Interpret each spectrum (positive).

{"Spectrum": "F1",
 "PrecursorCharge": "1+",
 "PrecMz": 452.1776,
 "peak_list": [[57.0339, 21, "C3H5O+"], [69.0337, 30, "C4H5O+"], [73.0285, 36, "C3H5O2+"], [85.0283, 59, "C4H5O2+"], [87.0440, 31, "C4H7O2+"], [97.0284, 69, "C5H5O2+"], [109.0283, 47, "C6H5O2+"], [115.0388, 77, "C5H7O3+"], [127.0403, 23], [133.0495, 53, "C5H9O4+"], [139.0406, 18], [141.0546, 100, "C7H9O3+"], [145.0496, 22, "C6H9O4+"], [271.1190, 22, "C13H19O6+"]]}
-> Ion formula C18H30NO12+; adduct and structure open. (p = 0.99). Eluted at 0.5 min.

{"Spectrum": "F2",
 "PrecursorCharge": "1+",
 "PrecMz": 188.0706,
 "peak_list": [[81.0700, 10], [86.0600, 13], [88.0215, 8], [99.0803, 8], [109.0648, 6], [118.0650, 18, "C8H8N+ loss of C3H2O2"], [123.0803, 6], [141.0910, 15], [144.0807, 19, "C10H10N+ loss of CO2"], [146.0600, 100, "C9H8NO+ loss of C2H2O"], [147.0636, 11], [153.0306, 12], [170.0601, 7, "C11H8NO+ loss of H2O"], [188.0706, 34, "C11H10NO2+ precursor"]]}
-> Ion formula C11H10NO2+; adduct and structure open. (p = 0.99). Eluted at 0.7 min.

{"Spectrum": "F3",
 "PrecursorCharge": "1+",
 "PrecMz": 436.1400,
 "peak_list": [[84.0443, 12, "C4H6NO+"], [85.0283, 15, "C4H5O2+"], [97.0283, 33, "C5H5O2+"], [109.0282, 9, "C6H5O2+"], [127.0393, 7, "C6H7O3+"], [130.0499, 100, "C5H8NO3+"], [131.0537, 8], [142.0500, 13, "C6H8NO3+"], [192.0653, 15, "C10H10NO3+"], [226.0706, 23, "C10H12NO5+"], [238.0706, 75, "C11H12NO5+"], [239.0736, 9], [256.0810, 17, "C11H14NO6+"], [274.0911, 16, "C11H16NO7+"]]}
-> Ion formula C17H26NO12+; adduct and structure open. (p = 0.94). Eluted at 0.4 min.

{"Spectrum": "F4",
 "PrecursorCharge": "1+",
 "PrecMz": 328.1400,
 "peak_list": [[70.0657, 25, "C4H8N+"], [84.0815, 33, "C5H10N+"], [85.0291, 25, "C4H5O2+"], [97.0292, 35, "C5H5O2+"], [120.0807, 57, "C8H10N+"], [130.0879, 26], [132.0807, 43, "C9H10N+"], [166.0884, 43], [178.0886, 28], [180.0902, 41], [264.1271, 43], [292.1167, 70, "C15H18NO5+ loss of 2 H2O"], [310.1272, 100, "C15H20NO6+ loss of H2O"], [311.1340, 32]]}
-> Likely formula C15H21NO7 ([M+H]+, ion C15H22NO7+). (p = 0.93). Eluted at 0.5 min.

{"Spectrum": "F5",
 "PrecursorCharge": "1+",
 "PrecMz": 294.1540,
 "peak_list": [[69.0337, 22, "C4H5O+"], [85.0284, 29, "C4H5O2+"], [86.0963, 40, "C5H12N+"], [87.0440, 42, "C4H7O2+"], [97.0283, 53, "C5H5O2+"], [113.0596, 24, "C6H9O2+"], [132.1020, 32, "C6H14NO2+"], [144.1018, 22, "C7H14NO2+"], [155.0701, 29, "C8H11O3+"], [173.0807, 25, "C8H13O4+"], [230.1384, 66, "C11H20NO4+ loss of CH2O2 + H2O"], [248.1487, 27, "C11H22NO5+ loss of CH2O2"], [258.1328, 55, "C12H20NO5+ loss of 2 H2O"], [276.1432, 100, "C12H22NO6+ loss of H2O"]]}
-> Likely formula C12H23NO7 ([M+H]+, ion C12H24NO7+). (p = 0.99). Eluted at 0.4 min.
Chance of each structure for C12H23NO7 [M+H]+: 0.05 CC(C)CC(NCC(=O)C(O)C(O)C(O)CO)C(=O)O; 0.05 CC(C)(C)C(N)C(=O)OCC(=O)C(O)C(O)C(O)CO; 0.90 other

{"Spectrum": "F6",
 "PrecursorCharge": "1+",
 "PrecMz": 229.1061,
 "peak_list": [[70.0656, 4], [86.0607, 4], [86.0964, 10], [113.9648, 5], [116.0705, 15], [128.9521, 7], [141.0923, 4], [146.9629, 7], [167.0701, 100, "C9H11O3+ loss of C2H6O2"], [168.0735, 10], [169.0861, 10, "C9H13O3+ loss of C2H4O2"], [187.9181, 4], [193.0887, 5], [211.1264, 8]]}
-> Likely formula C11H16O5 ([M+H]+, ion C11H17O5+). Class: Pyrans. (p = 0.94). Eluted at 0.7 min.

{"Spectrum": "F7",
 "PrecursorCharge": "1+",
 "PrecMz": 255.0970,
 "peak_list": [[84.0444, 4, "C4H6NO+"], [84.0808, 2], [85.0284, 21, "C4H5O2+"], [87.0440, 5, "C4H7O2+"], [102.0548, 7, "C4H8NO2+"], [124.0392, 2], [126.0549, 73, "C6H8NO2+"], [127.0584, 4], [130.0499, 100, "C5H8NO3+"], [131.0339, 3], [131.0534, 7], [170.0446, 19, "C7H8NO4+ loss of C4H7NO"], [238.0703, 2], [255.0970, 6, "C11H15N2O5+ precursor"]]}
-> Ion formula C11H15N2O5+; adduct and structure open. (p = 1.00). Eluted at 0.3 min.

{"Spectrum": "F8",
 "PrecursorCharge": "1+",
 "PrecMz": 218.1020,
 "peak_list": [[84.0443, 18, "C4H6NO+"], [84.0808, 15, "C5H10N+"], [116.0706, 14, "C5H10NO2+"], [118.0862, 14, "C5H12NO2+"], [126.0549, 25, "C6H8NO2+ loss of C3H8O3"], [128.0705, 26, "C6H10NO2+ loss of C3H6O3"], [130.0499, 15, "C5H8NO3+ loss of C4H8O2"], [142.0403, 20], [154.0860, 12, "C8H12NO2+ loss of CH2O2 + H2O"], [172.0603, 43, "C7H10NO4+ loss of C2H6O"], [172.0966, 81, "C8H14NO3+ loss of CH2O2"], [172.9523, 41], [190.9630, 15], [218.1019, 100, "C9H16NO5+ precursor"]]}
-> Likely formula C9H15NO5 ([M+H]+, ion C9H16NO5+). (p = 0.92). Eluted at 0.3 min.
Chance of each structure for C9H15NO5 [M+H]+: 0.22 CCC(C(=O)O)N1CC(O)CC1C(=O)O; 0.78 other

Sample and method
Sample origin: Homo sapiens
MS platform: Q Exactive
Preparation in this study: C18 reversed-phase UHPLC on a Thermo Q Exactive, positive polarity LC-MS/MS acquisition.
Method: C18 RP-UHPLC, positive mode, Q Exactive
Material: feces
Title: ONR HumanStudy
Repository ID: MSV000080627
